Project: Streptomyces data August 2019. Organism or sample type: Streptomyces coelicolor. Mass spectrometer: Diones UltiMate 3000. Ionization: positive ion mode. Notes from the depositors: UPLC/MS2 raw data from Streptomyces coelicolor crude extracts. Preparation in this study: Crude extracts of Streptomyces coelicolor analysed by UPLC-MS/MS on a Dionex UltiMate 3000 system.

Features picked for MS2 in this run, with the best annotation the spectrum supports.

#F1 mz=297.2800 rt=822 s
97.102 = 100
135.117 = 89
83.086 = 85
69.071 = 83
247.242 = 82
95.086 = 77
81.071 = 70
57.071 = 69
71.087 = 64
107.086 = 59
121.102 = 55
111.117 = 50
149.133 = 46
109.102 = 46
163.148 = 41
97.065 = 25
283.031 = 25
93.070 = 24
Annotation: Ion formula C19H37O2+; adduct and structure open. Class: Fatty Acyls.
Fragment ions: 57.071 C4H9+; 69.071 C5H9+; 71.087 C5H11+; 81.071 C6H9+; 83.086 C6H11+; 93.070 C7H9+; 95.086 C7H11+; 97.065 C6H9O+; 97.102 C7H13+; 107.086 C8H11+; 109.102 C8H13+; 111.117 C8H15+; 121.102 C9H13+; 135.117 C10H15+; 149.133 C11H17+; 163.148 C12H19+

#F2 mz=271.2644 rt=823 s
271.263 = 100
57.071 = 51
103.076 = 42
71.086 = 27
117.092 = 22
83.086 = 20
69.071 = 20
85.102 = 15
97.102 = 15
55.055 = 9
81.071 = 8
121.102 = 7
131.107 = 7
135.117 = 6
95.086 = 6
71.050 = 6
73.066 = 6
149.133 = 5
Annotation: Likely formula C17H34O2 ([M+H]+, ion C17H35O2+). Class: Fatty Acyls.
Structure candidates for C17H34O2 [M+H]+, most likely first: Methyl hexadecanoate, CCCCCCCCCCCCCCCC(=O)OC (0.38); none of these (0.62)
Fragment ions: 55.055 C4H7+; 57.071 C4H9+; 69.071 C5H9+; 71.050 C4H7O+; 71.086 C5H11+; 73.066 C4H9O+; 81.071 C6H9+; 83.086 C6H11+; 85.102 C6H13+; 95.086 C7H11+; 97.102 C7H13+; 103.076 C5H11O2+; 117.092 C6H13O2+; 121.102 C9H13+; 131.107 C7H15O2+; 135.117 C10H15+; 149.133 C11H17+; 271.263 C17H35O2+ (precursor)

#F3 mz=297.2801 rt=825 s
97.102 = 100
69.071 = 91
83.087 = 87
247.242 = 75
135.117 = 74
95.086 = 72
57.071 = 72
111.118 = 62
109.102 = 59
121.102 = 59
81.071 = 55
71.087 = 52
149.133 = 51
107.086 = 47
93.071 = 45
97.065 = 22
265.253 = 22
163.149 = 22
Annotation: Ion formula C19H37O2+; adduct and structure open. Class: Fatty Acyls.
Fragment ions: 57.071 C4H9+; 69.071 C5H9+; 71.087 C5H11+; 81.071 C6H9+; 83.087 C6H11+; 93.071 C7H9+; 95.086 C7H11+; 97.065 C6H9O+; 97.102 C7H13+; 107.086 C8H11+; 109.102 C8H13+; 111.118 C8H15+; 121.102 C9H13+; 135.117 C10H15+; 149.133 C11H17+; 163.149 C12H19+; 265.253 C18H33O+ (CH4O lost)

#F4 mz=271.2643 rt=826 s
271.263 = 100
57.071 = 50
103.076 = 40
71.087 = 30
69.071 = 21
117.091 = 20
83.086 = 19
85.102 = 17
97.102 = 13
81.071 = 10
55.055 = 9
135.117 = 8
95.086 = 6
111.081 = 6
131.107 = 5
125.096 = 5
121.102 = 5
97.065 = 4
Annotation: Likely formula C17H34O2 ([M+H]+, ion C17H35O2+). Class: Fatty Acyls.
Structure candidates for C17H34O2 [M+H]+, most likely first: Methyl hexadecanoate, CCCCCCCCCCCCCCCC(=O)OC (0.38); none of these (0.62)
Fragment ions: 55.055 C4H7+; 57.071 C4H9+; 69.071 C5H9+; 71.087 C5H11+; 81.071 C6H9+; 83.086 C6H11+; 85.102 C6H13+; 95.086 C7H11+; 97.065 C6H9O+; 97.102 C7H13+; 103.076 C5H11O2+; 111.081 C7H11O+; 117.091 C6H13O2+; 121.102 C9H13+; 125.096 C8H13O+; 131.107 C7H15O2+; 135.117 C10H15+; 271.263 C17H35O2+ (precursor)

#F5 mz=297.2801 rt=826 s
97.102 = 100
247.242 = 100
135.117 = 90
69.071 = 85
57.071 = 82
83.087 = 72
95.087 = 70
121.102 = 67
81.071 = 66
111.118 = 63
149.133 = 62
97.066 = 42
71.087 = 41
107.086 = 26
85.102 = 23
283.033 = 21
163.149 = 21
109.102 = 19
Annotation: Ion formula C19H37O2+; adduct and structure open. Class: Fatty Acyls.
Fragment ions: 57.071 C4H9+; 69.071 C5H9+; 71.087 C5H11+; 81.071 C6H9+; 83.087 C6H11+; 85.102 C6H13+; 95.087 C7H11+; 97.066 C6H9O+; 97.102 C7H13+; 107.086 C8H11+; 109.102 C8H13+; 111.118 C8H15+; 121.102 C9H13+; 135.117 C10H15+; 149.133 C11H17+; 163.149 C12H19+

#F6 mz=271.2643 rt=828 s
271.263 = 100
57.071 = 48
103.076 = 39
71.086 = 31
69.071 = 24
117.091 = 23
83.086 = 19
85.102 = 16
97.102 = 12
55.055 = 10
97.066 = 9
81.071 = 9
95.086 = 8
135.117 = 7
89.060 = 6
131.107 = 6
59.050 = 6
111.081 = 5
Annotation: Likely formula C17H34O2 ([M+H]+, ion C17H35O2+).
Structure candidates for C17H34O2 [M+H]+, most likely first: Methyl hexadecanoate, CCCCCCCCCCCCCCCC(=O)OC (0.38); none of these (0.62)
Fragment ions: 55.055 C4H7+; 57.071 C4H9+; 59.050 C3H7O+; 69.071 C5H9+; 71.086 C5H11+; 81.071 C6H9+; 83.086 C6H11+; 85.102 C6H13+; 95.086 C7H11+; 97.066 C6H9O+; 97.102 C7H13+; 103.076 C5H11O2+; 111.081 C7H11O+; 117.091 C6H13O2+; 131.107 C7H15O2+; 135.117 C10H15+; 271.263 C17H35O2+ (precursor)

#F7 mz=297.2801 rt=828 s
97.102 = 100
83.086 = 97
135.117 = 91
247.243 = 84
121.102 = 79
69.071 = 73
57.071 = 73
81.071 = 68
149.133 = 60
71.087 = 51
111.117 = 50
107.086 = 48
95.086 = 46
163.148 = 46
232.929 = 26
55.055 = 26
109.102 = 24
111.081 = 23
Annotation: Ion formula C19H37O2+; adduct and structure open. Class: Fatty Acyls.
Fragment ions: 55.055 C4H7+; 57.071 C4H9+; 69.071 C5H9+; 71.087 C5H11+; 81.071 C6H9+; 83.086 C6H11+; 95.086 C7H11+; 97.102 C7H13+; 107.086 C8H11+; 109.102 C8H13+; 111.081 C7H11O+; 111.117 C8H15+; 121.102 C9H13+; 135.117 C10H15+; 149.133 C11H17+; 163.148 C12H19+; 247.243 C18H31+ (CH6O2 lost)

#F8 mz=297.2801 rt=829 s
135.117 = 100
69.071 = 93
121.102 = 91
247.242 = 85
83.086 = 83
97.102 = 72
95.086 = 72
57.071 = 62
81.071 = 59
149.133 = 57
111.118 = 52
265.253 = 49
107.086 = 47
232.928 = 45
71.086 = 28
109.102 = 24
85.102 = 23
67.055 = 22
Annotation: Ion formula C19H37O2+; adduct and structure open. Class: Fatty Acyls.
Fragment ions: 57.071 C4H9+; 67.055 C5H7+; 69.071 C5H9+; 71.086 C5H11+; 81.071 C6H9+; 83.086 C6H11+; 85.102 C6H13+; 95.086 C7H11+; 97.102 C7H13+; 107.086 C8H11+; 109.102 C8H13+; 111.118 C8H15+; 121.102 C9H13+; 135.117 C10H15+; 149.133 C11H17+

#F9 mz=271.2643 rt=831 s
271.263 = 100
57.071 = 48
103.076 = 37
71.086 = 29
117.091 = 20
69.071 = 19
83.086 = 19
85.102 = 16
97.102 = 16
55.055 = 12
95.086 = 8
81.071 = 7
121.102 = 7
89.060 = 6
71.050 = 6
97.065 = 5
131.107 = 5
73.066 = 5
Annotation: Likely formula C17H34O2 ([M+H]+, ion C17H35O2+).
Structure candidates for C17H34O2 [M+H]+, most likely first: Methyl hexadecanoate, CCCCCCCCCCCCCCCC(=O)OC (0.38); none of these (0.62)
Fragment ions: 55.055 C4H7+; 57.071 C4H9+; 69.071 C5H9+; 71.050 C4H7O+; 71.086 C5H11+; 73.066 C4H9O+; 81.071 C6H9+; 83.086 C6H11+; 85.102 C6H13+; 95.086 C7H11+; 97.065 C6H9O+; 97.102 C7H13+; 103.076 C5H11O2+; 117.091 C6H13O2+; 121.102 C9H13+; 131.107 C7H15O2+; 271.263 C17H35O2+ (precursor)

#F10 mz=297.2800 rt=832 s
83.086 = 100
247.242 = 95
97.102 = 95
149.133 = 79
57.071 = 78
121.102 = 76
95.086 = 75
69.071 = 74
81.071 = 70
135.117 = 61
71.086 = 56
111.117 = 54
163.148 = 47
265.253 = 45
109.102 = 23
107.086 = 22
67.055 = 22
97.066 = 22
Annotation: Ion formula C19H37O2+; adduct and structure open. Class: Fatty Acyls.
Fragment ions: 57.071 C4H9+; 67.055 C5H7+; 69.071 C5H9+; 71.086 C5H11+; 81.071 C6H9+; 83.086 C6H11+; 95.086 C7H11+; 97.066 C6H9O+; 97.102 C7H13+; 107.086 C8H11+; 109.102 C8H13+; 111.117 C8H15+; 121.102 C9H13+; 135.117 C10H15+; 149.133 C11H17+; 163.148 C12H19+

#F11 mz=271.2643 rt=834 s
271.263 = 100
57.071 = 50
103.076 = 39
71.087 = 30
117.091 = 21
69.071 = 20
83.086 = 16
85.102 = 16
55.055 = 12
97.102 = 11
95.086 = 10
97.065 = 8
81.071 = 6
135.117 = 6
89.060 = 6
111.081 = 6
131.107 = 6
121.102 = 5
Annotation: Likely formula C17H34O2 ([M+H]+, ion C17H35O2+). Class: Fatty Acyls.
Structure candidates for C17H34O2 [M+H]+, most likely first: Methyl hexadecanoate, CCCCCCCCCCCCCCCC(=O)OC (0.38); none of these (0.62)
Fragment ions: 55.055 C4H7+; 57.071 C4H9+; 69.071 C5H9+; 71.087 C5H11+; 81.071 C6H9+; 83.086 C6H11+; 85.102 C6H13+; 95.086 C7H11+; 97.065 C6H9O+; 97.102 C7H13+; 103.076 C5H11O2+; 111.081 C7H11O+; 117.091 C6H13O2+; 121.102 C9H13+; 131.107 C7H15O2+; 135.117 C10H15+; 271.263 C17H35O2+ (precursor)

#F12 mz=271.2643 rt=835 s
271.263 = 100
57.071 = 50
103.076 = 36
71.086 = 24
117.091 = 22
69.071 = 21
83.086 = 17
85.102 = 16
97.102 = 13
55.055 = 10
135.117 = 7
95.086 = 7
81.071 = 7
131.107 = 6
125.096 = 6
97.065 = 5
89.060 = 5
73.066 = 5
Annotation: Likely formula C17H34O2 ([M+H]+, ion C17H35O2+). Class: Fatty Acyls.
Structure candidates for C17H34O2 [M+H]+, most likely first: Methyl hexadecanoate, CCCCCCCCCCCCCCCC(=O)OC (0.38); none of these (0.62)
Fragment ions: 55.055 C4H7+; 57.071 C4H9+; 69.071 C5H9+; 71.086 C5H11+; 73.066 C4H9O+; 81.071 C6H9+; 83.086 C6H11+; 85.102 C6H13+; 95.086 C7H11+; 97.065 C6H9O+; 97.102 C7H13+; 103.076 C5H11O2+; 117.091 C6H13O2+; 125.096 C8H13O+; 131.107 C7H15O2+; 135.117 C10H15+; 271.263 C17H35O2+ (precursor)

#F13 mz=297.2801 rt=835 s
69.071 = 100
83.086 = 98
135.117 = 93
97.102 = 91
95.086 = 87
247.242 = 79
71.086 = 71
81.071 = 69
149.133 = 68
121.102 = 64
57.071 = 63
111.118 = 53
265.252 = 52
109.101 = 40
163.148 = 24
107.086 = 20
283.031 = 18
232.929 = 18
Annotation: Ion formula C19H37O2+; adduct and structure open.
Fragment ions: 57.071 C4H9+; 69.071 C5H9+; 71.086 C5H11+; 81.071 C6H9+; 83.086 C6H11+; 95.086 C7H11+; 97.102 C7H13+; 107.086 C8H11+; 109.101 C8H13+; 111.118 C8H15+; 121.102 C9H13+; 135.117 C10H15+; 149.133 C11H17+; 163.148 C12H19+

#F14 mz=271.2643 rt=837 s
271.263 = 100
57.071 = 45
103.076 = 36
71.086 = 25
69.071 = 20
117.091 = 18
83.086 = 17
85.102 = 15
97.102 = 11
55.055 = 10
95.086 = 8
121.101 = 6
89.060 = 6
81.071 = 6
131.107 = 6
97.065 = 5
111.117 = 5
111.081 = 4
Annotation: Likely formula C17H34O2 ([M+H]+, ion C17H35O2+). Class: Fatty Acyls.
Structure candidates for C17H34O2 [M+H]+, most likely first: Methyl hexadecanoate, CCCCCCCCCCCCCCCC(=O)OC (0.38); none of these (0.62)
Fragment ions: 55.055 C4H7+; 57.071 C4H9+; 69.071 C5H9+; 71.086 C5H11+; 81.071 C6H9+; 83.086 C6H11+; 85.102 C6H13+; 95.086 C7H11+; 97.065 C6H9O+; 97.102 C7H13+; 103.076 C5H11O2+; 111.081 C7H11O+; 111.117 C8H15+; 117.091 C6H13O2+; 121.101 C9H13+; 131.107 C7H15O2+; 271.263 C17H35O2+ (precursor)

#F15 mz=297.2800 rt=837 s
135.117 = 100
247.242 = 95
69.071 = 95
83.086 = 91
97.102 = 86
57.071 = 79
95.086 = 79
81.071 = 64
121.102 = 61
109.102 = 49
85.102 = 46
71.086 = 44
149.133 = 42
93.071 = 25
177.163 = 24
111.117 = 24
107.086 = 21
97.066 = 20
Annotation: Ion formula C19H37O2+; adduct and structure open.
Fragment ions: 57.071 C4H9+; 69.071 C5H9+; 71.086 C5H11+; 81.071 C6H9+; 83.086 C6H11+; 85.102 C6H13+; 93.071 C7H9+; 95.086 C7H11+; 97.066 C6H9O+; 97.102 C7H13+; 107.086 C8H11+; 109.102 C8H13+; 111.117 C8H15+; 121.102 C9H13+; 135.117 C10H15+; 149.133 C11H17+

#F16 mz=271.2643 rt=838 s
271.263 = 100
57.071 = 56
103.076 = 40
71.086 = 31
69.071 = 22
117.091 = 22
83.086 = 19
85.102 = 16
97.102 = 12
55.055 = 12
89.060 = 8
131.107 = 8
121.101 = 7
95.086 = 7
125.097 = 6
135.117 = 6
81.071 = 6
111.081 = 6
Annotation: Likely formula C17H34O2 ([M+H]+, ion C17H35O2+). Class: Fatty Acyls.
Structure candidates for C17H34O2 [M+H]+, most likely first: Methyl hexadecanoate, CCCCCCCCCCCCCCCC(=O)OC (0.38); none of these (0.62)
Fragment ions: 55.055 C4H7+; 57.071 C4H9+; 69.071 C5H9+; 71.086 C5H11+; 81.071 C6H9+; 83.086 C6H11+; 85.102 C6H13+; 95.086 C7H11+; 97.102 C7H13+; 103.076 C5H11O2+; 111.081 C7H11O+; 117.091 C6H13O2+; 121.101 C9H13+; 125.097 C8H13O+; 131.107 C7H15O2+; 135.117 C10H15+; 271.263 C17H35O2+ (precursor)

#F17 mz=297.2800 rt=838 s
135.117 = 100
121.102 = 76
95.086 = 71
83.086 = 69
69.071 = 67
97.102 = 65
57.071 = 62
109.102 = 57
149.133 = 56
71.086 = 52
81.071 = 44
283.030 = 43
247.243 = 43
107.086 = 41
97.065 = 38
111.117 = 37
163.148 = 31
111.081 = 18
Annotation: Ion formula C19H37O2+; adduct and structure open.
Fragment ions: 57.071 C4H9+; 69.071 C5H9+; 71.086 C5H11+; 81.071 C6H9+; 83.086 C6H11+; 95.086 C7H11+; 97.065 C6H9O+; 97.102 C7H13+; 107.086 C8H11+; 109.102 C8H13+; 111.081 C7H11O+; 111.117 C8H15+; 121.102 C9H13+; 135.117 C10H15+; 149.133 C11H17+; 247.243 C18H31+ (CH6O2 lost)

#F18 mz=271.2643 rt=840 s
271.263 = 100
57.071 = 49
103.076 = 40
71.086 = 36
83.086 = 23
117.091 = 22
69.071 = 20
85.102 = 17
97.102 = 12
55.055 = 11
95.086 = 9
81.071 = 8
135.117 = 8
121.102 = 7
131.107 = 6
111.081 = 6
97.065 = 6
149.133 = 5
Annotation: Likely formula C17H34O2 ([M+H]+, ion C17H35O2+). Class: Fatty Acyls.
Structure candidates for C17H34O2 [M+H]+, most likely first: Methyl hexadecanoate, CCCCCCCCCCCCCCCC(=O)OC (0.38); none of these (0.62)
Fragment ions: 55.055 C4H7+; 57.071 C4H9+; 69.071 C5H9+; 71.086 C5H11+; 81.071 C6H9+; 83.086 C6H11+; 85.102 C6H13+; 95.086 C7H11+; 97.065 C6H9O+; 97.102 C7H13+; 103.076 C5H11O2+; 111.081 C7H11O+; 117.091 C6H13O2+; 121.102 C9H13+; 131.107 C7H15O2+; 135.117 C10H15+; 149.133 C11H17+; 271.263 C17H35O2+ (precursor)

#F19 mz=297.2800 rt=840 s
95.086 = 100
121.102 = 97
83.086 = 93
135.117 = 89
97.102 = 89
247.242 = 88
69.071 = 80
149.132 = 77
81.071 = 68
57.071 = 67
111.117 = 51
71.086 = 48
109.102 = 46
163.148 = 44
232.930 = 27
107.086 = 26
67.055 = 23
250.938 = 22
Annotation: Ion formula C19H37O2+; adduct and structure open. Class: Fatty Acyls.
Fragment ions: 57.071 C4H9+; 67.055 C5H7+; 69.071 C5H9+; 71.086 C5H11+; 81.071 C6H9+; 83.086 C6H11+; 95.086 C7H11+; 97.102 C7H13+; 107.086 C8H11+; 109.102 C8H13+; 111.117 C8H15+; 121.102 C9H13+; 135.117 C10H15+; 149.132 C11H17+; 163.148 C12H19+

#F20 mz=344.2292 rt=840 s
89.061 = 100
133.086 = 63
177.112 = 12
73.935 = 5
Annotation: [M+NH4]+ of C14H30O8: heptaethylene glycol, OCCOCCOCCOCCOCCOCCOCCO. Class: Organooxygen compounds.
Structure candidates for C14H30O8 [M+NH4]+, most likely first: heptaethylene glycol, OCCOCCOCCOCCOCCOCCOCCO (0.94); none of these (0.06)
Fragment ions: 89.061 C4H9O2+; 133.086 C6H13O3+; 177.112 C8H17O4+
